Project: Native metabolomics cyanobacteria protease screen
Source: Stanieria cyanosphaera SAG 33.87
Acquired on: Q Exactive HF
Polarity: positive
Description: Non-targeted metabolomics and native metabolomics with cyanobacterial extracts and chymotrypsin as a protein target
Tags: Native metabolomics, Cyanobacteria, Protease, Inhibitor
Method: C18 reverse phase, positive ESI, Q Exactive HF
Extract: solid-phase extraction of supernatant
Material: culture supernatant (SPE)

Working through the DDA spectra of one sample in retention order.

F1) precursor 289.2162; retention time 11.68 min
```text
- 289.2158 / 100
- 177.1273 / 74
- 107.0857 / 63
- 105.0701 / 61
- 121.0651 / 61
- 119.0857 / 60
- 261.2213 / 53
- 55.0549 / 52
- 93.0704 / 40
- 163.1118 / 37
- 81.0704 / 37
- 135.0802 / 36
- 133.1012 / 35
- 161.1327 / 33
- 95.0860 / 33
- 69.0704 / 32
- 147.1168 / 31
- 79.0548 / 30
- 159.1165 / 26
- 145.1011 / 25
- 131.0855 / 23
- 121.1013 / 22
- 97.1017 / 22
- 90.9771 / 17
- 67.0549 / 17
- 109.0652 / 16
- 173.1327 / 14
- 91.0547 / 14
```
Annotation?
Ion formula C19H29O2+; adduct and structure open.
Annotated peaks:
  55.0549 C4H7+
  67.0549 C5H7+
  69.0704 C5H9+
  79.0548 C6H7+
  81.0704 C6H9+
  91.0547 C7H7+ (C12H22O2 lost)
  93.0704 C7H9+ (C12H20O2 lost)
  95.0860 C7H11+ (C12H18O2 lost)
  97.1017 C7H13+ (C12H16O2 lost)
  105.0701 C8H9+ (C11H20O2 lost)
  107.0857 C8H11+ (C11H18O2 lost)
  109.0652 C7H9O+ (C12H20O lost)
  119.0857 C9H11+ (C10H18O2 lost)
  121.0651 C8H9O+ (C11H20O lost)
  121.1013 C9H13+ (C10H16O2 lost)
  131.0855 C10H11+ (C9H18O2 lost)
  133.1012 C10H13+ (C9H16O2 lost)
  135.0802 C9H11O+ (C10H18O lost)
  145.1011 C11H13+ (C8H16O2 lost)
  147.1168 C11H15+ (C8H14O2 lost)
  159.1165 C12H15+ (C7H14O2 lost)
  161.1327 C12H17+ (C7H12O2 lost)
  163.1118 C11H15O+ (C8H14O lost)
  173.1327 C13H17+ (C6H12O2 lost)
  177.1273 C12H17O+ (C7H12O lost)
  261.2213 C18H29O+ (CO lost)
  289.2158 C19H29O2+ (precursor)

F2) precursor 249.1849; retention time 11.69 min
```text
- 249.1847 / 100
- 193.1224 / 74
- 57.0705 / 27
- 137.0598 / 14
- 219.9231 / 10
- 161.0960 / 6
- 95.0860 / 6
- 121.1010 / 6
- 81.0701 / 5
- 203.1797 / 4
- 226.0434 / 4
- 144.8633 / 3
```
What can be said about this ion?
Ion formula C16H25O2+; adduct and structure open.
Annotated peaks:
  57.0705 C4H9+ (C12H16O2 lost)
  81.0701 C6H9+ (C10H16O2 lost)
  95.0860 C7H11+ (C9H14O2 lost)
  121.1010 C9H13+ (C7H12O2 lost)
  137.0598 C8H9O2+ (C8H16 lost)
  161.0960 C11H13O+ (C5H12O lost)
  193.1224 C12H17O2+ (C4H8 lost)
  203.1797 C15H23+ (CH2O2 lost)
  249.1847 C16H25O2+ (precursor)

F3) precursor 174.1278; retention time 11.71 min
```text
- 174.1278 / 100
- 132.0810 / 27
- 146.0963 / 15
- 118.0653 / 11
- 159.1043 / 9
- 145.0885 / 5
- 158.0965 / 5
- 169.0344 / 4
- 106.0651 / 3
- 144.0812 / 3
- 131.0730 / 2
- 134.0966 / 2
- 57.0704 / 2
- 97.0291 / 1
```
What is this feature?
Formula C12H15N, ion [M+H]+. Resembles 2,2,4-Trimethyl-1,2-dihydroquinoline (CC1=CC(C)(C)Nc2ccccc21) but not peak for peak; possibly an isomer. (Quinolines and derivatives).
Annotated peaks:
  118.0653 C8H8N+ (C4H8 lost)
  132.0810 C9H10N+ (C3H6 lost)
  144.0812 C10H10N+ (C2H6 lost)
  145.0885 C10H11N+•
  158.0965 C11H12N+ (CH4 lost)
  159.1043 C11H13N+•
  174.1278 C12H16N+ (precursor)

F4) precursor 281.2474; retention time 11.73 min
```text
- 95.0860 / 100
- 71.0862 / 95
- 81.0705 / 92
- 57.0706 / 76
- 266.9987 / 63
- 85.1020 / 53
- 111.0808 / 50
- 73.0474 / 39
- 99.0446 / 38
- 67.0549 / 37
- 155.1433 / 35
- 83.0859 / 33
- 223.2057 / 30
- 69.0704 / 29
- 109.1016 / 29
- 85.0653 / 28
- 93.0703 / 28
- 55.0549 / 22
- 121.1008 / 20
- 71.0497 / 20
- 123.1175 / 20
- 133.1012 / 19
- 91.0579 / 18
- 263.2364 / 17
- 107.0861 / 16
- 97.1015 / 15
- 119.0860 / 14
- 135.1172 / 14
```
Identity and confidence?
Ion formula C18H33O2+; adduct and structure open.
Annotated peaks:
  55.0549 C4H7+
  57.0706 C4H9+
  67.0549 C5H7+
  69.0704 C5H9+
  71.0497 C4H7O+
  71.0862 C5H11+
  81.0705 C6H9+
  83.0859 C6H11+ (C12H22O2 lost)
  85.0653 C5H9O+ (C13H24O lost)
  85.1020 C6H13+ (C12H20O2 lost)
  93.0703 C7H9+ (C11H24O2 lost)
  95.0860 C7H11+ (C11H22O2 lost)
  97.1015 C7H13+ (C11H20O2 lost)
  99.0446 C5H7O2+ (C13H26 lost)
  107.0861 C8H11+ (C10H22O2 lost)
  109.1016 C8H13+ (C10H20O2 lost)
  111.0808 C7H11O+ (C11H22O lost)
  119.0860 C9H11+ (C9H22O2 lost)
  121.1008 C9H13+ (C9H20O2 lost)
  123.1175 C9H15+ (C9H18O2 lost)
  133.1012 C10H13+ (C8H20O2 lost)
  135.1172 C10H15+ (C8H18O2 lost)
  155.1433 C10H19O+ (C8H14O lost)
  223.2057 C15H27O+ (C3H6O lost)

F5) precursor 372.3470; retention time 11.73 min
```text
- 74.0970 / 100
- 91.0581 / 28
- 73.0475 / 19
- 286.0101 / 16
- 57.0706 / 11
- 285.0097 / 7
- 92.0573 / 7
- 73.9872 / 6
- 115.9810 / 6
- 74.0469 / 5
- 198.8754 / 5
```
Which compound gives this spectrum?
Ion formula C22H46NO3+; adduct and structure open.
Annotated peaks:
  57.0706 C4H9+
  74.0970 C4H12N+

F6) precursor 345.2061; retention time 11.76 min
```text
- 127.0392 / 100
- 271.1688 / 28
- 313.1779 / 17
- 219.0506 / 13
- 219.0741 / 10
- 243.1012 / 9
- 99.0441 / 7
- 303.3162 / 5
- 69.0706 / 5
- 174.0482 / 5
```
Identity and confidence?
Ion formula C21H29O4+; adduct and structure open.
Annotated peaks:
  69.0706 C5H9+
  99.0441 C5H7O2+
  127.0392 C6H7O3+

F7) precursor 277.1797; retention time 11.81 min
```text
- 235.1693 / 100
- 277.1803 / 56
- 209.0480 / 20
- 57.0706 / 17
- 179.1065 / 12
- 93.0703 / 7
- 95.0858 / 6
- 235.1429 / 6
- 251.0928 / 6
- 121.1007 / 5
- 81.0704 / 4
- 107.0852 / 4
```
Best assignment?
Ion formula C17H25O3+; adduct and structure open.
Annotated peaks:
  57.0706 C4H9+
  81.0704 C6H9+ (C11H16O3 lost)
  93.0703 C7H9+ (C10H16O3 lost)
  95.0858 C7H11+ (C10H14O3 lost)
  107.0852 C8H11+ (C9H14O3 lost)
  121.1007 C9H13+ (C8H12O3 lost)
  179.1065 C11H15O2+ (C6H10O lost)
  235.1693 C15H23O2+ (C2H2O lost)
  277.1803 C17H25O3+ (precursor)
Chance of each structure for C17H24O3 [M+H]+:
  (3,6-ditert-butyl-2-formylphenyl) acetate, CC(=O)Oc1c(C(C)(C)C)ccc(C(C)(C)C)c1C=O, p=0.09
  (2,6-ditert-butyl-4-formylphenyl) acetate, CC(=O)Oc1c(C(C)(C)C)cc(C=O)cc1C(C)(C)C, p=0.04
  CC(=O)OC=C1C=C(C(C)(C)C)C(=O)C(C(C)(C)C)=C1, p=0.03
  other, p=0.84

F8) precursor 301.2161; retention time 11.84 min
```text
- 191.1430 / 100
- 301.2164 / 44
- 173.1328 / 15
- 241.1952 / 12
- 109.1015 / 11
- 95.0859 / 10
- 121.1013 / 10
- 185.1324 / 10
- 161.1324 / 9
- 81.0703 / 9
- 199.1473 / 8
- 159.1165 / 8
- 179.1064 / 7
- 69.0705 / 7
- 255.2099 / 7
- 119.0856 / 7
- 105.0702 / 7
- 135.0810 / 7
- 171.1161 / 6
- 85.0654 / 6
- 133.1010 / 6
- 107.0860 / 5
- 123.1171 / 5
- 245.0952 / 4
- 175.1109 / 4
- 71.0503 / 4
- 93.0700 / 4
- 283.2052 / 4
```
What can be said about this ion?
Ion formula C20H29O2+; adduct and structure open.
Annotated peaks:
  69.0705 C5H9+
  71.0503 C4H7O+
  81.0703 C6H9+
  85.0654 C5H9O+
  93.0700 C7H9+
  95.0859 C7H11+
  105.0702 C8H9+ (C12H20O2 lost)
  107.0860 C8H11+ (C12H18O2 lost)
  109.1015 C8H13+ (C12H16O2 lost)
  119.0856 C9H11+ (C11H18O2 lost)
  121.1013 C9H13+ (C11H16O2 lost)
  123.1171 C9H15+ (C11H14O2 lost)
  133.1010 C10H13+ (C10H16O2 lost)
  135.0810 C9H11O+ (C11H18O lost)
  159.1165 C12H15+ (C8H14O2 lost)
  161.1324 C12H17+ (C8H12O2 lost)
  173.1328 C13H17+ (C7H12O2 lost)
  179.1064 C11H15O2+ (C9H14 lost)
  185.1324 C14H17+ (C6H12O2 lost)
  191.1430 C13H19O+ (C7H10O lost)
  241.1952 C18H25+ (C2H4O2 lost)
  301.2164 C20H29O2+ (precursor)

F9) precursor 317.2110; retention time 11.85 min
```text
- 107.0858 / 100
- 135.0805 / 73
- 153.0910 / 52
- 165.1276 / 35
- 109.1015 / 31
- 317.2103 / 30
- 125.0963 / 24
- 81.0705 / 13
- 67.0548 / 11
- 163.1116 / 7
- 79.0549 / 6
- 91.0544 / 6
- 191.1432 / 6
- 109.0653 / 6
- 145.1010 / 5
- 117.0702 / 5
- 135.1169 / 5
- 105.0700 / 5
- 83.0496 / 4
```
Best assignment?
Ion formula C20H29O3+; adduct and structure open.
Annotated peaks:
  67.0548 C5H7+
  79.0549 C6H7+
  81.0705 C6H9+
  83.0496 C5H7O+
  91.0544 C7H7+
  105.0700 C8H9+
  107.0858 C8H11+
  109.0653 C7H9O+
  109.1015 C8H13+
  117.0702 C9H9+
  125.0963 C8H13O+ (C12H16O2 lost)
  135.0805 C9H11O+ (C11H18O2 lost)
  135.1169 C10H15+ (C10H14O3 lost)
  145.1010 C11H13+ (C9H16O3 lost)
  153.0910 C9H13O2+ (C11H16O lost)
  163.1116 C11H15O+ (C9H14O2 lost)
  165.1276 C11H17O+ (C9H12O2 lost)
  191.1432 C13H19O+ (C7H10O2 lost)
  317.2103 C20H29O3+ (precursor)

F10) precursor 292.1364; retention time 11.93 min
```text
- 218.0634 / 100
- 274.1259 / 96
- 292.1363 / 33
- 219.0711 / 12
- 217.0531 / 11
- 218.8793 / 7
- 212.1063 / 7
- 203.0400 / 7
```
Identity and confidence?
Likely formula C16H21NO2S ([M+H]+, ion C16H22NO2S+).
Annotated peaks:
  218.0634 C12H12NOS+ (C4H10O lost)
  219.0711 C12H13NOS+•
  274.1259 C16H20NOS+ (H2O lost)
  292.1363 C16H22NO2S+ (precursor)

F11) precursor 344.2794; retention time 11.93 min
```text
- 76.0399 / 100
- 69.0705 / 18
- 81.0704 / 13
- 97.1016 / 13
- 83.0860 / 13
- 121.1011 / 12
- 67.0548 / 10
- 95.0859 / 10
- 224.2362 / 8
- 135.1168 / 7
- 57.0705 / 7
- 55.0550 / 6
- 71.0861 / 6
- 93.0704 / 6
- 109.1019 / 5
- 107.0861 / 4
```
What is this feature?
Ion formula C19H38NO4+; adduct and structure open. Class: Carboxylic acids and derivatives.
Annotated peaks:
  55.0550 C4H7+
  57.0705 C4H9+
  67.0548 C5H7+
  69.0705 C5H9+
  71.0861 C5H11+
  76.0399 C2H6NO2+
  81.0704 C6H9+
  83.0860 C6H11+
  93.0704 C7H9+
  95.0859 C7H11+
  97.1016 C7H13+
  107.0861 C8H11+
  109.1019 C8H13+
  121.1011 C9H13+
  135.1168 C10H15+

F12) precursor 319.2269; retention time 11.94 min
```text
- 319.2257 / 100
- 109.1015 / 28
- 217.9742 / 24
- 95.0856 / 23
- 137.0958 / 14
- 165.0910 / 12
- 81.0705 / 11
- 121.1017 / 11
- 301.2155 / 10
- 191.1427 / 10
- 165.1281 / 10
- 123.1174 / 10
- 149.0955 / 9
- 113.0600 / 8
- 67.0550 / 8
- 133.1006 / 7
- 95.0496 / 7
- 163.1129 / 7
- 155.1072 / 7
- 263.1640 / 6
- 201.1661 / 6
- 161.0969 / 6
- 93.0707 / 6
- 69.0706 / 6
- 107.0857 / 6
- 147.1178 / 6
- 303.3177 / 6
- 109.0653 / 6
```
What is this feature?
Ion formula C20H31O3+; adduct and structure open.
Annotated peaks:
  67.0550 C5H7+
  69.0706 C5H9+
  81.0705 C6H9+
  93.0707 C7H9+
  95.0496 C6H7O+
  95.0856 C7H11+
  107.0857 C8H11+
  109.0653 C7H9O+
  109.1015 C8H13+
  113.0600 C6H9O2+
  121.1017 C9H13+ (C11H18O3 lost)
  123.1174 C9H15+ (C11H16O3 lost)
  133.1006 C10H13+ (C10H18O3 lost)
  137.0958 C9H13O+ (C11H18O2 lost)
  147.1178 C11H15+ (C9H16O3 lost)
  149.0955 C10H13O+ (C10H18O2 lost)
  155.1072 C9H15O2+ (C11H16O lost)
  161.0969 C11H13O+ (C9H18O2 lost)
  163.1129 C11H15O+ (C9H16O2 lost)
  165.0910 C10H13O2+ (C10H18O lost)
  165.1281 C11H17O+ (C9H14O2 lost)
  191.1427 C13H19O+ (C7H12O2 lost)
  263.1640 C16H23O3+ (C4H8 lost)
  319.2257 C20H31O3+ (precursor)

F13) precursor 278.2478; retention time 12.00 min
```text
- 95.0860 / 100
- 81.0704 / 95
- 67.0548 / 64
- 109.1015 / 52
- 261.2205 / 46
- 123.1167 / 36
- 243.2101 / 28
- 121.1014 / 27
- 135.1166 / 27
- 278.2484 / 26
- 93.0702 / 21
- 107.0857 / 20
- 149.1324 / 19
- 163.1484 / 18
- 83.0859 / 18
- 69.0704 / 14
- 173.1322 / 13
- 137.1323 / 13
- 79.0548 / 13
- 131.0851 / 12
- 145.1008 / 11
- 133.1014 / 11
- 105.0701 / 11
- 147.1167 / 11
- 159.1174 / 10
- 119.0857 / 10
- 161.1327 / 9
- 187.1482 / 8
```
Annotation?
Ion formula C18H32NO+; adduct and structure open. Class: Fatty Acyls.
Annotated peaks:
  67.0548 C5H7+
  69.0704 C5H9+
  79.0548 C6H7+ (C12H25NO lost)
  81.0704 C6H9+ (C12H23NO lost)
  83.0859 C6H11+ (C12H21NO lost)
  93.0702 C7H9+ (C11H23NO lost)
  95.0860 C7H11+ (C11H21NO lost)
  105.0701 C8H9+ (C10H23NO lost)
  107.0857 C8H11+ (C10H21NO lost)
  109.1015 C8H13+ (C10H19NO lost)
  119.0857 C9H11+ (C9H21NO lost)
  121.1014 C9H13+ (C9H19NO lost)
  123.1167 C9H15+ (C9H17NO lost)
  131.0851 C10H11+ (C8H21NO lost)
  133.1014 C10H13+ (C8H19NO lost)
  135.1166 C10H15+ (C8H17NO lost)
  137.1323 C10H17+ (C8H15NO lost)
  145.1008 C11H13+ (C7H19NO lost)
  147.1167 C11H15+ (C7H17NO lost)
  149.1324 C11H17+ (C7H15NO lost)
  161.1327 C12H17+ (C6H15NO lost)
  163.1484 C12H19+ (C6H13NO lost)
  278.2484 C18H32NO+ (precursor)

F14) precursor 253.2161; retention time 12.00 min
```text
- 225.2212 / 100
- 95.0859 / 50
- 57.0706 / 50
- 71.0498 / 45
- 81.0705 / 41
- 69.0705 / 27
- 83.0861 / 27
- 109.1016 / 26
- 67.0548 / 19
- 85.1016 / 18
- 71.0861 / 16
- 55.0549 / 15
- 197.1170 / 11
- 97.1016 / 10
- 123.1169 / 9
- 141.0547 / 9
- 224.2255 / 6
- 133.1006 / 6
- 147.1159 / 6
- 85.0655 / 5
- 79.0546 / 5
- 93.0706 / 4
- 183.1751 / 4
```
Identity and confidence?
Ion formula C16H29O2+; adduct and structure open. Class: Fatty Acyls.
Annotated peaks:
  55.0549 C4H7+ (C12H22O2 lost)
  57.0706 C4H9+ (C12H20O2 lost)
  67.0548 C5H7+ (C11H22O2 lost)
  69.0705 C5H9+ (C11H20O2 lost)
  71.0498 C4H7O+ (C12H22O lost)
  71.0861 C5H11+ (C11H18O2 lost)
  79.0546 C6H7+ (C10H22O2 lost)
  81.0705 C6H9+ (C10H20O2 lost)
  83.0861 C6H11+ (C10H18O2 lost)
  85.0655 C5H9O+ (C11H20O lost)
  85.1016 C6H13+ (C10H16O2 lost)
  93.0706 C7H9+ (C9H20O2 lost)
  95.0859 C7H11+ (C9H18O2 lost)
  97.1016 C7H13+ (C9H16O2 lost)
  109.1016 C8H13+ (C8H16O2 lost)
  123.1169 C9H15+ (C7H14O2 lost)
  133.1006 C10H13+ (C6H16O2 lost)
  183.1751 C12H23O+ (C4H6O lost)
  225.2212 C15H29O+ (CO lost)

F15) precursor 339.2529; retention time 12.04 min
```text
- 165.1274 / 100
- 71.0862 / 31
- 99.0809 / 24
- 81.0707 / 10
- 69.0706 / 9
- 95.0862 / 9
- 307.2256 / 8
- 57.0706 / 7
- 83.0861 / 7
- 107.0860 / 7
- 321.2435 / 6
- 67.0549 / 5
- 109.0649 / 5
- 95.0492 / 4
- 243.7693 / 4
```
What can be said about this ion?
Ion formula C20H35O4+; adduct and structure open.
Annotated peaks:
  57.0706 C4H9+
  67.0549 C5H7+
  69.0706 C5H9+
  71.0862 C5H11+
  81.0707 C6H9+
  83.0861 C6H11+
  95.0492 C6H7O+
  95.0862 C7H11+
  99.0809 C6H11O+
  107.0860 C8H11+
  109.0649 C7H9O+
  165.1274 C11H17O+ (C9H18O3 lost)
  321.2435 C20H33O3+ (H2O lost)

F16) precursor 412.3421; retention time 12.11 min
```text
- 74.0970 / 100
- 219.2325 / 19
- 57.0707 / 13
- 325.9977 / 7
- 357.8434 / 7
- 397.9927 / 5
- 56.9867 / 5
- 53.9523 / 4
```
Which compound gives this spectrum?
Ion formula C24H46NO4+; adduct and structure open.
Annotated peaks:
  57.0707 C4H9+
  74.0970 C4H12N+

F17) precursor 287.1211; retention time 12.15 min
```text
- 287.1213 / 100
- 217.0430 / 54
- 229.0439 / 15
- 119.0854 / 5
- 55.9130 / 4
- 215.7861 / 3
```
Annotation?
Likely formula C16H18N2OS ([M+H]+, ion C16H19N2OS+).
Annotated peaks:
  119.0854 C9H11+ (C7H8N2OS lost)
  217.0430 C11H9N2OS+ (C5H10 lost)
  229.0439 C12H9N2OS+ (C4H10 lost)
  287.1213 C16H19N2OS+ (precursor)

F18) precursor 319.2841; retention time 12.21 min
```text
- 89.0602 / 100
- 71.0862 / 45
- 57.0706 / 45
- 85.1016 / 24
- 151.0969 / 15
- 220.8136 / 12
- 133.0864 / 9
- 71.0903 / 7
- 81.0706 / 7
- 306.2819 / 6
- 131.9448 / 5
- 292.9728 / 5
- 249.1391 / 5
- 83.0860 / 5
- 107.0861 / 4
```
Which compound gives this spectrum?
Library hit: Triethylene Glycol Monododecyl Ether; C18H38O4; [M+H]+; CCCCCCCCCCCCOCCOCCOCCO. Chain isomers are possible.
Annotated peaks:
  57.0706 C4H9+
  71.0862 C5H11+
  85.1016 C6H13+
  151.0969 C6H15O4+ (C12H24 lost)

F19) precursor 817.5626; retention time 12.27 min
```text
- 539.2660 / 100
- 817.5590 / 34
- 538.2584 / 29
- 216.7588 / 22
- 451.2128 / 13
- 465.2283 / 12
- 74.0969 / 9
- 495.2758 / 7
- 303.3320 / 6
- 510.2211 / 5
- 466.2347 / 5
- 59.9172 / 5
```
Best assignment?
No confident match or formula.

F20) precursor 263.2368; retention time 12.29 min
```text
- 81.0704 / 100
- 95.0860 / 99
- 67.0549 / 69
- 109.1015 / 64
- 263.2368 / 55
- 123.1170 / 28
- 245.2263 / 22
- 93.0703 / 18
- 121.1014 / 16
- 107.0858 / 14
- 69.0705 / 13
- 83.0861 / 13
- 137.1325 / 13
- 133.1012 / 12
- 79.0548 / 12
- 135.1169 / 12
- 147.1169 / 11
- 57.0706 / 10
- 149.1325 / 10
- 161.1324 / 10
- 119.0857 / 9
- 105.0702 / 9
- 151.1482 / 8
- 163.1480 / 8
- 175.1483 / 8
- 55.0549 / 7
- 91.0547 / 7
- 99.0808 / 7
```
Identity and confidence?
Ion formula C18H31O+; adduct and structure open. Class: Fatty Acyls.
Annotated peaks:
  55.0549 C4H7+
  57.0706 C4H9+
  67.0549 C5H7+ (C13H24O lost)
  69.0705 C5H9+ (C13H22O lost)
  79.0548 C6H7+ (C12H24O lost)
  81.0704 C6H9+ (C12H22O lost)
  83.0861 C6H11+ (C12H20O lost)
  91.0547 C7H7+ (C11H24O lost)
  93.0703 C7H9+ (C11H22O lost)
  95.0860 C7H11+ (C11H20O lost)
  99.0808 C6H11O+ (C12H20 lost)
  105.0702 C8H9+ (C10H22O lost)
  107.0858 C8H11+ (C10H20O lost)
  109.1015 C8H13+ (C10H18O lost)
  119.0857 C9H11+ (C9H20O lost)
  121.1014 C9H13+ (C9H18O lost)
  123.1170 C9H15+ (C9H16O lost)
  133.1012 C10H13+ (C8H18O lost)
  135.1169 C10H15+ (C8H16O lost)
  137.1325 C10H17+ (C8H14O lost)
  147.1169 C11H15+ (C7H16O lost)
  149.1325 C11H17+ (C7H14O lost)
  151.1482 C11H19+ (C7H12O lost)
  161.1324 C12H17+ (C6H14O lost)
  163.1480 C12H19+ (C6H12O lost)
  175.1483 C13H19+ (C5H12O lost)
  245.2263 C18H29+ (H2O lost)
  263.2368 C18H31O+ (precursor)

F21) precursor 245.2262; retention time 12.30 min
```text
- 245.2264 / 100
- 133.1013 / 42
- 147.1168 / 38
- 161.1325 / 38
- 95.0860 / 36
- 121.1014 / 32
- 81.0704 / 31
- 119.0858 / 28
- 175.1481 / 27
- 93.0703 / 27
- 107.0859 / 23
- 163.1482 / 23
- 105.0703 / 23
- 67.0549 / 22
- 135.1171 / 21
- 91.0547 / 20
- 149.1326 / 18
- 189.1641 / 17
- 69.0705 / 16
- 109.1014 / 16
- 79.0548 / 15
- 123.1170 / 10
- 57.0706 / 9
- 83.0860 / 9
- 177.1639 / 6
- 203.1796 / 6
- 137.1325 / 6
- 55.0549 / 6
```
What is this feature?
Ion formula C18H29+; adduct and structure open.
Annotated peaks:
  55.0549 C4H7+ (C14H22 lost)
  57.0706 C4H9+ (C14H20 lost)
  67.0549 C5H7+ (C13H22 lost)
  69.0705 C5H9+ (C13H20 lost)
  79.0548 C6H7+ (C12H22 lost)
  81.0704 C6H9+ (C12H20 lost)
  83.0860 C6H11+ (C12H18 lost)
  91.0547 C7H7+ (C11H22 lost)
  93.0703 C7H9+ (C11H20 lost)
  95.0860 C7H11+ (C11H18 lost)
  105.0703 C8H9+ (C10H20 lost)
  107.0859 C8H11+ (C10H18 lost)
  109.1014 C8H13+ (C10H16 lost)
  119.0858 C9H11+ (C9H18 lost)
  121.1014 C9H13+ (C9H16 lost)
  123.1170 C9H15+ (C9H14 lost)
  133.1013 C10H13+ (C8H16 lost)
  135.1171 C10H15+ (C8H14 lost)
  137.1325 C10H17+ (C8H12 lost)
  147.1168 C11H15+ (C7H14 lost)
  149.1326 C11H17+ (C7H12 lost)
  161.1325 C12H17+ (C6H12 lost)
  163.1482 C12H19+ (C6H10 lost)
  175.1481 C13H19+ (C5H10 lost)
  177.1639 C13H21+ (C5H8 lost)
  189.1641 C14H21+ (C4H8 lost)
  203.1796 C15H23+ (C3H6 lost)
  245.2264 C18H29+ (precursor)

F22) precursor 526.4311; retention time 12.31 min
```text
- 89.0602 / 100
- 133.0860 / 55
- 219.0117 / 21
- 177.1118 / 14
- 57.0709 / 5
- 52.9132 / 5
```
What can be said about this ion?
Likely formula C27H56O8 ([M+NH4]+, ion C27H60NO8+). Class: Organooxygen compounds.
Annotated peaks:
  57.0709 C4H9+
Chance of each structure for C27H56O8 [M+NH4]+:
  CCCCCCCCCCCCCOCCOCCOCCOCCOCCOCCOCCO, p=0.19
  CCCCCCCCCCCC(C)OCCOCCOCCOCCOCCOCCOCCO (in silico), p=0.10
  other, p=0.71
